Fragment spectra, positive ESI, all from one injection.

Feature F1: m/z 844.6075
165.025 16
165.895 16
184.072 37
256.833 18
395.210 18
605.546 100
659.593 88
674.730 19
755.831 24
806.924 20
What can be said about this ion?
Fragments are those of a phosphatidylserine. Mass fits PS 40:2, C46H86NO10P, as [M+H]+. Sum composition; the individual chains are not resolved.
Assigned peaks: 659.593 C43H79O4+ (C3H8NO6P lost); 605.546 C39H73O4+

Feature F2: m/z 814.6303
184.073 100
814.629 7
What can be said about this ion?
Ion C46H89NO8P+, likely [M+H]+ of C46H88NO8P; structure open. (p = 0.96).
Assigned peaks: 814.629 precursor; 184.073 C5H15NO4P+

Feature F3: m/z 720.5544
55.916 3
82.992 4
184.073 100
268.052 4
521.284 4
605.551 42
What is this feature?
Lipid: PC 31:0 (C39H78NO8P, [M+H]+). Sum composition; the individual chains are not resolved.
Assigned peaks: 184.073 C5H15NO4P+

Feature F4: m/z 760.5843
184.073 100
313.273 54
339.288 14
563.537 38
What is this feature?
PC 34:1, C42H82NO8P, [M+H]+; phosphatidylcholine by its class-specific fragments.
Assigned peaks: 563.537 C37H71O3+ (C5H12NO5P lost); 339.288 C21H39O3+; 313.273 C19H37O3+; 184.073 C5H15NO4P+

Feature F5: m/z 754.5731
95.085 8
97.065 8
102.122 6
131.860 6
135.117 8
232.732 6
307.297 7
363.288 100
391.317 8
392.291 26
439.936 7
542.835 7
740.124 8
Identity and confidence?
Ion formula C43H81NO7P+; adduct and structure open. (p = 1.00).
Assigned peaks: 392.291 C20H43NO4P+; 363.288 C23H39O3+; 307.297 C21H39O+; 135.117 C10H15+; 97.065 C6H9O+; 95.085 C7H11+

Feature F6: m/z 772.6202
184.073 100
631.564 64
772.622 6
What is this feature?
ether phosphatidylcholine; PC O-36:2; C44H86NO7P; [M+H]+.
Assigned peaks: 772.622 precursor; 631.564 C41H75O4+ (C3H12NO3P lost); 184.073 C5H15NO4P+

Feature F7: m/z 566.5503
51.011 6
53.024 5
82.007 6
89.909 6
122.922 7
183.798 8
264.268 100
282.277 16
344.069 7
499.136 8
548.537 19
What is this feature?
Level 3: Cer 18:1;O2/18:0 | C36H71NO3 | [M+H]+.
Assigned peaks: 548.537 C36H70NO2+ (H2O lost); 264.268 C18H34N+

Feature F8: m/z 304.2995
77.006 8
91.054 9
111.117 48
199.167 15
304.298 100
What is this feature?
Ion formula C21H38N+; adduct and structure open. (p = 0.99).
Assigned peaks: 304.298 precursor; 111.117 C8H15+ (C13H23N lost); 91.054 C7H7+

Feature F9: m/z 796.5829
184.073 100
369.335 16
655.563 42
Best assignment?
Level 4: C45H83NO8P+.
Assigned peaks: 655.563 C43H75O4+ (C2H8NO4P lost); 369.335 C23H45O3+; 184.073 C5H15NO4P+

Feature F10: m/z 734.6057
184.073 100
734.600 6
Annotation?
Lipid: PC O-33:0 (C41H84NO7P, [M+H]+). Sum composition; the individual chains are not resolved.
Assigned peaks: 734.600 precursor; 184.073 C5H15NO4P+

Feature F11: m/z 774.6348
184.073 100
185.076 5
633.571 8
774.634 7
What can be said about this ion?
Lipid: PC O-36:1 (C44H88NO7P, [M+H]+).
Assigned peaks: 774.634 precursor; 184.073 C5H15NO4P+

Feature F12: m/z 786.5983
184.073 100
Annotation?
PC 36:2, C44H84NO8P, [M+H]+; phosphatidylcholine by its class-specific fragments.
Assigned peaks: 184.073 C5H15NO4P+

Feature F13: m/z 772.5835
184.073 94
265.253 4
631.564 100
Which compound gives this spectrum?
Ion formula C43H83NO8P+; adduct and structure open. (p = 1.00).
Assigned peaks: 631.564 C41H75O4+ (C2H8NO4P lost); 184.073 C5H15NO4P+

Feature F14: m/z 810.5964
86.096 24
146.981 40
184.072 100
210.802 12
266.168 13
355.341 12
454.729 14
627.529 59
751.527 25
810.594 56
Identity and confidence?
Ion formula C44H86NNaO8P+; adduct and structure open. (p = 0.95).
Assigned peaks: 810.594 precursor; 627.529 C39H72NaO4+ (C5H14NO4P lost); 146.981 C2H5NaO4P+; 86.096 C5H12N+

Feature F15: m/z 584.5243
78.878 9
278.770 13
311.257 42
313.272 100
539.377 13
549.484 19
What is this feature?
Fragments are those of a diacylglycerol. Mass fits DG 16:0_16:1, C35H66O5, as [M+NH4]+.
Assigned peaks: 549.484 C35H65O4+ (H2O + NH3 lost); 313.272 C19H37O3+; 311.257 C19H35O3+

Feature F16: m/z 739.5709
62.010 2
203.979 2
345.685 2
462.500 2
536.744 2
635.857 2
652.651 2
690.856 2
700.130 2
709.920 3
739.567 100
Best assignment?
Unknown.

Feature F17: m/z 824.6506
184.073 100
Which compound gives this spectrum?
[M+H]+ of PC O-40:4, C48H90NO7P. (p = 0.93).
Assigned peaks: 184.073 C5H15NO4P+

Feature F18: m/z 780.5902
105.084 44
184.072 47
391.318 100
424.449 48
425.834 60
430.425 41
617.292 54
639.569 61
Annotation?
Ion formula C45H83NO7P+; adduct and structure open. (p = 0.91).
Assigned peaks: 639.569 C43H75O3+ (C2H8NO4P lost); 430.425 C26H56NO3+; 424.449 C28H58NO+; 391.318 C25H43O3+; 184.072 C5H15NO4P+

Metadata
Organism or sample type: Homo sapiens
MS platform: Thermo Q Exactive Orbitrap
Material: prostate cancer cells
Strain: CWR22res
Extract: butanol-methanol 1:1
Genotype: empty vector control
Sample: condition: CWR22res_EV; chromatography: Reversed phase; Acquity CSH C18 (100 x 2.1mm, 1.7um)
Study: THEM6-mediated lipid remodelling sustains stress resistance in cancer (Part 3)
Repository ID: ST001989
